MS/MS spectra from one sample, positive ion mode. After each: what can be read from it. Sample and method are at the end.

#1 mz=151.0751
123.0799   100% [C8H11O+] / 133.1007   15% / 123.1164   13% / 107.0851   12% [C8H11+] / 133.0645   10% [C9H9O+] / 105.0692   9% [C8H9+] / 109.1009   8% / 95.0852   6% [C7H11+] / 109.0642   6% [C7H9O+] / 90.9515   5% / 110.0084   4% / 91.0002   4% / 91.0455   4% / 81.0696   3% / 90.9857   3% / 90.9710   3% / 91.0711   3% / 143.0279   3%
Interpretation: Composition C9H11O2+; not identified further. Estimated probability 1.00. RT 5.9 min.

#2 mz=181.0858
135.0800   100% [C9H11O+] / 163.0748   59% [C10H11O2+] / 153.0905   44% [C9H13O2+] / 117.0694   18% [C9H9+] / 93.0695   16% [C7H9+] / 163.1115   12% / 119.0850   10% [C9H11+] / 139.0749   10% [C8H11O2+] / 121.1009   7% / 107.0850   7% [C8H11+] / 90.8995   6% / 135.1161   6% / 90.9512   6% / 91.0536   5% [C7H7+] / 143.0275   5% / 127.0157   5% / 90.9962   5% / 90.9690   5% / 153.1382   5% / 121.0643   4% [C8H9O+] / 106.0365   4% / 126.9534   4% / 91.0221   4% / 90.9175   4% / 90.9239   4% / 90.8792   4% / 126.9956   4% / 90.9349   4% / 90.9584   3% / 127.0664   3% / 70.9211   3% / 91.0164   3% / 127.1091   3% / 90.9091   3% / 90.8731   3%
Interpretation: Ion C10H13O3+, likely [M+H]+ of C10H12O3; structure open. Estimated probability 0.85. RT 5.4 min.

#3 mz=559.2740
347.2209   100% [C21H31O4+] / 365.2314   65% [C21H33O5+] / 523.2524   56% [C27H39O10+] / 329.2098   41% [C21H29O3+] / 505.2407   23% [C27H37O9+] / 541.2635   20% [C27H41O11+] / 467.2467   20% [C21H39O11+] / 383.1448   19% / 190.0321   12% / 189.7860   10% / 189.7992   10% / 262.8271   10% / 189.8681   9% / 341.6854   9% / 189.9102   9% / 343.2876   8% / 487.2303   8% [C27H35O8+] / 463.2309   7% [C25H35O8+] / 189.9739   7% / 189.8878   7% / 199.8631   7% / 314.0244   7% / 474.9156   7% / 480.8236   6% / 189.8443   6% / 480.7123   6% / 287.1985   6% / 383.2429   5% [C21H35O6+] / 173.0539   5% / 353.2490   5% / 189.9399   5% / 190.1068   5% / 189.9546   5% / 353.1605   5% / 311.1990   5% / 313.8549   5%
Interpretation: Composition C27H43O12+; not identified further. Estimated probability 0.99. RT 5.7 min.

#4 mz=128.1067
86.0960   100% [C5H12N+] / 90.8974   6% / 90.9010   6% / 90.9155   4% / 90.9706   4% / 90.9535   4% / 90.9602   4% / 91.0180   3% / 90.9248   3% / 90.9193   3%
Interpretation: Ion C7H14NO+, likely [M+H]+ of C7H13NO; structure open. Estimated probability 0.96. RT 5.3 min.
Structure candidates for C7H13NO [M+H]+, most likely first: 1-acetylpiperidine, CC(=O)N1CCCCC1 47% | not listed 53%

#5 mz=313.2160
295.2050   100% [C21H27O+] / 277.1946   25% [C21H25+] / 253.1945   22% [C19H25+] / 267.2103   15% [C20H27+] / 283.2048   8% [C20H27O+] / 251.1784   8% [C19H23+] / 285.2208   6% [C20H29O+] / 213.1272   5% [C15H17O+] / 269.1894   4% / 265.1944   4% / 237.1632   4% / 231.1378   4% / 199.1113   4% / 185.1320   4% / 254.2025   4% / 253.1581   4% / 211.1477   3%
Interpretation: Composition C21H29O2+; not identified further. Estimated probability 1.00. RT 6.8 min.

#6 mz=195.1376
177.1268   100% [C12H17O+] / 135.1164   41% [C10H15+] / 149.1321   28% [C11H17+] / 97.0042   17% / 177.0905   17% / 135.0799   15% [C9H11O+] / 90.9463   14% / 90.9523   13% / 163.0744   13% / 90.9268   12% / 127.0191   12% / 159.1165   12% [C12H15+] / 90.9685   12% / 90.9191   10% / 143.0256   10% / 189.9242   9% / 189.7895   9% / 90.9967   9% / 189.8058   9% / 91.0262   9% / 91.0434   8% / 133.1013   8% [C10H13+] / 90.9805   8% / 189.8454   8% / 126.9964   8% / 156.9708   8% / 127.0815   8% / 90.9024   8% / 126.9742   8% / 167.1439   7% / 70.9212   7% / 167.0701   7% / 127.0598   7% / 90.9336   7% / 190.0065   7% / 177.1629   7%
Interpretation: Composition C12H19O2+; not identified further. Estimated probability 0.99. RT 6.6 min.

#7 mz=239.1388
134.0961   100% [C9H12N+] / 197.1280   48% [C10H17N2O2+] / 221.1279   29% [C12H17N2O2+] / 193.1331   9% [C11H17N2O+] / 179.1176   7% [C10H15N2O+] / 203.1175   4% [C12H15N2O+]
Interpretation: Ion C12H19N2O3+, likely [M+H]+ of C12H18N2O3; structure open. Likely class: Carboxylic acids and derivatives. Estimated probability 0.93. RT 6.1 min.
Structure candidates for C12H18N2O3 [M+H]+, most likely first: CC(=O)NC(CCCCn1cccc1)C(=O)O (in silico) 18% | not listed 82%

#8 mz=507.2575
489.2469   100% [C27H37O8+] / 295.2052   79% [C21H27O+] / 471.2368   66% [C27H35O7+] / 313.2158   64% [C21H29O2+] / 331.2264   32% [C21H31O3+] / 253.1944   27% [C19H25+] / 341.6507   19% / 301.2166   18% [C20H29O2+] / 467.2236   15% / 277.1945   13% [C21H25+] / 453.2283   8% / 262.8139   8% / 283.2054   7% [C20H27O+] / 127.0408   7% / 189.8636   7% / 127.0067   7% / 189.7762   6% / 461.2524   6% [C26H37O7+] / 319.2271   6% [C20H31O3+] / 143.0285   6% / 126.9988   5% / 343.2644   5% / 474.9080   5% / 307.6652   5% / 313.7011   5% / 429.2251   5% [C25H33O6+] / 443.2461   4% / 189.9424   4% / 189.9704   4% / 189.8220   4% / 156.9743   4% / 127.0926   4% / 477.2507   4% / 190.0184   4% / 189.8328   4% / 189.8971   4%
Interpretation: Tentative composition C27H39O9+. Estimated probability 0.67. RT 7.2 min.

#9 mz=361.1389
333.1438   100% [C17H21N2O5+] / 343.1280   85% [C18H19N2O5+] / 315.1335   45% [C17H19N2O4+] / 178.0858   26% [C10H12NO2+] / 283.1073   24% [C16H15N2O3+] / 273.1230   19% [C15H17N2O3+] / 255.1123   15% [C15H15N2O2+] / 325.1175   14% [C18H17N2O4+] / 301.1176   14% [C16H17N2O4+] / 297.1226   13% [C17H17N2O3+]
Interpretation: Ion C18H21N2O6+, likely [M+H]+ of C18H20N2O6; structure open. Estimated probability 0.92. RT 5.6 min.

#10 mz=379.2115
267.1735   100% [C19H23O+] / 285.1841   52% [C19H25O2+] / 343.1896   28% [C21H27O4+] / 325.1790   14% [C21H25O3+] / 295.1686   6% [C20H23O2+] / 313.1789   5% [C20H25O3+] / 249.1631   5% [C19H21+] / 307.1690   5% [C21H23O2+] / 361.2001   4% [C21H29O5+] / 185.0959   3% / 211.1106   3%
Interpretation: Ion C21H31O6+, likely [M+H]+ of C21H30O6; structure open. Estimated probability 0.97. RT 6.4 min.
Structure candidates for C21H30O6 [M+H]+, most likely first: 6-beta-Hydroxycortisol, CC12CCC(=O)C=C1C(O)CC1C2C(O)CC2(C)C1CCC2(O)C(=O)CO 24% | 18-hydroxycortisol, CC12CCC(=O)C=C1CCC1C2C(O)CC2(CO)C1CCC2(O)C(=O)CO 17% | CC12C=CC(=O)CC1(O)CCC1C2C(O)CC2(C)C1CCC2(O)C(=O)CO 8% | CC12CCC(=O)C=C1CC(O)C1C2C(O)CC2(C)C1CCC2(O)C(=O)CO 7% | CC12CCC(=O)C=C1CCC1C2C(O)CC2(C)C1CCC2(O)C(=O)C(O)O 5% | not listed 39%

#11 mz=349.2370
331.2258   100% [C21H31O3+] / 313.2156   56% [C21H29O2+] / 295.2051   37% [C21H27O+] / 301.2152   29% [C20H29O2+] / 319.2261   26% [C20H31O3+] / 341.6656   15% / 271.2059   7% [C19H27O+] / 277.1941   6% [C21H25+] / 90.9181   6% / 173.0562   5% / 90.9665   5% / 90.9435   5% / 143.0212   4% / 127.1168   4% / 189.8417   4% / 262.8402   4% / 283.2061   4% / 253.1945   4% / 343.2998   4% / 189.9210   4% / 199.8671   4% / 91.0290   3% / 90.9985   3% / 90.9563   3% / 127.0164   3% / 91.0158   3% / 91.0063   3% / 91.0216   3% / 90.9394   3% / 189.9490   3% / 91.0096   3% / 189.8832   3% / 127.0114   3%
Interpretation: Ion C21H33O4+, likely [M+H]+ of C21H32O4; structure open. Estimated probability 0.90. RT 6.8 min.
Structure candidates for C21H32O4 [M+H]+, most likely first: Alfadolone, CC12CC(=O)C3C(CCC4CC(O)CCC43C)C1CCC2C(=O)CO 32% | CC(=O)C1(O)CCC2C3CCC4CC(O)CCC4(C)C3C(=O)CC21C 16% | 3,17,20-trihydroxy-pregn-5-en-11-one, CC(O)C1(O)CCC2C3CC=C4CC(O)CCC4(C)C3C(=O)CC21C 9% | not listed 43%

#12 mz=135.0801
107.0850   100% [C8H11+] / 117.0694   86% [C9H9+] / 79.0538   64% [C6H7+] / 93.0694   43% [C7H9+] / 107.0485   9% [C7H7O+] / 91.0537   8% [C7H7+] / 55.0174   6% [C3H3O+] / 90.9681   3%
Interpretation: Composition C9H11O+; not identified further. Estimated probability 1.00. RT 6.2 min.

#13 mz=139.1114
121.1007   100% [C9H13+] / 95.0851   68% [C7H11+] / 93.0695   21% [C7H9+] / 81.0694   18% [C6H9+] / 97.0642   15% [C6H9O+] / 69.0695   8% [C5H9+] / 111.1162   8% [C8H15+] / 83.0488   7% [C5H7O+] / 111.0800   5% [C7H11O+] / 69.0331   4% [C4H5O+] / 97.1008   4% [C7H13+] / 90.9342   4% / 59.0488   3% / 91.0002   3%
Interpretation: Composition C9H15O+; not identified further. Estimated probability 1.00. RT 7.0 min.

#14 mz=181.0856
135.0799   100% [C9H11O+] / 153.0903   40% [C9H13O2+] / 163.0749   36% [C10H11O2+] / 117.0694   29% [C9H9+] / 90.9323   20% / 93.0694   20% [C7H9+] / 163.1111   16% / 91.0535   13% [C7H7+] / 90.9835   12% / 127.0007   12% / 127.0421   11% / 127.0648   11% / 119.0850   11% [C9H11+] / 90.9450   11% / 91.0014   10% / 90.9672   10% / 91.0265   10% / 90.9071   9% / 90.9558   9% / 70.9209   9% / 90.9398   9% / 149.0596   9% [C9H9O2+] / 90.9507   8% / 90.9611   8% / 127.0329   7% / 126.9926   7% / 127.1082   7% / 91.0409   7% / 91.0668   7% / 91.0913   7% / 127.1541   7% / 91.0466   7% / 127.0758   7% [C7H11O2+] / 90.9927   6% / 91.0718   6% / 135.1159   6%
Interpretation: Composition C10H13O3+; not identified further. Estimated probability 0.99. RT 6.2 min.

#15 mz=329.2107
311.1998   100% [C21H27O2+] / 293.1893   31% [C21H25O+] / 269.1897   28% [C19H25O+] / 271.2052   18% [C19H27O+] / 243.1738   18% [C17H23O+] / 299.2000   17% [C20H27O2+] / 283.2052   15% [C20H27O+] / 253.1947   9% [C19H25+] / 281.1896   9% [C20H25O+] / 251.1790   9% [C19H23+] / 265.1948   8% [C20H25+] / 227.1424   8% [C16H19O+] / 225.1635   7% [C17H21+] / 241.1581   7% [C17H21O+] / 275.1788   6% [C21H23+] / 287.2005   6% [C19H27O2+] / 229.1220   6% [C15H17O2+] / 249.1633   5% [C19H21+] / 301.2169   5% / 285.1833   5% [C19H25O2+] / 247.1329   5% [C15H19O3+] / 253.1584   5% [C18H21O+] / 267.1743   4% [C19H23O+] / 261.1478   4% [C16H21O3+] / 121.0643   4% / 175.1116   3% / 223.1477   3%
Interpretation: Ion C21H29O3+, likely [M+H]+ of C21H28O3; structure open. Estimated probability 0.82. RT 7.3 min.
Structure candidates for C21H28O3 [M+H]+, most likely first: CC12CCC(=O)C=C1CCC1C2CCC2(C)C1CCC21OCC1=O 10% | CC12CCC=CC1=CCC1C2C(=O)CC2(C)C(C(=O)CO)CCC12 3% | not listed 87%

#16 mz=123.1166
81.0695   100% [C6H9+] / 95.0851   37% [C7H11+] / 67.0538   12% [C5H7+] / 95.0488   4% / 57.0696   3% / 91.0006   3% / 90.9481   3% / 90.9725   3% / 91.0561   3% / 90.9789   3%
Interpretation: Composition C9H15+; not identified further. Estimated probability 1.00. RT 6.3 min.

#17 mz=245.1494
228.1225   100% [C11H18NO4+] / 130.0494   70% [C5H8NO3+] / 129.0654   53% [C5H9N2O2+] / 227.1384   36% [C11H19N2O3+] / 147.0759   23% [C5H11N2O3+] / 84.0440   3% / 83.0599   3%
Interpretation: Ion C11H21N2O4+, likely [M+H]+ of C11H20N2O4; structure open. Likely class: Carboxylic acids and derivatives. Estimated probability 0.99. RT 5.4 min.
Structure candidates for C11H20N2O4 [M+H]+, most likely first: isocaproylglutamine, CC(C)CCC(=O)NC(CCC(N)=O)C(=O)O 8% | hexanoylglutamine, CCCCCC(=O)NC(CCC(N)=O)C(=O)O 7% | not listed 85%

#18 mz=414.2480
225.1476   100% [C13H21O3+] / 309.1685   51% [C17H25O5+] / 189.1263   36% [C13H17O+] / 207.1366   32% [C13H19O2+] / 171.1166   31% [C13H15+] / 189.7854   23% / 143.0291   20% / 127.1098   19% / 368.2417   18% [C20H34NO5+] / 343.2996   18% / 189.8830   16% / 352.2465   15% [C20H34NO4+] / 127.0307   15% / 189.9805   15% / 189.9027   14% / 127.0650   14% / 262.8390   14% / 189.8453   13% / 127.0137   13% / 189.8599   13% / 156.9760   12% / 127.0546   12% [C10H7+] / 189.9430   12% / 199.8674   11% / 348.9357   11% / 190.0545   11% / 190.0811   10% / 147.1172   9% [C11H15+] / 127.1498   9% / 161.1328   9% [C12H17+] / 314.1023   9% / 341.7010   9% / 313.8117   8% / 313.6941   8% / 307.6686   8% / 282.0758   8%
Interpretation: Composition C21H36NO7+; not identified further. Estimated probability 0.94. RT 6.3 min.

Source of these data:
Species: Homo sapiens
Instrument: LTQ Orbitrap
Method: positive ionization, DDA, LTQ Orbitrap
Material: urine
Time: 240 min
Treatment: blueberry (Vaccinium corymbosum) supplement
Study: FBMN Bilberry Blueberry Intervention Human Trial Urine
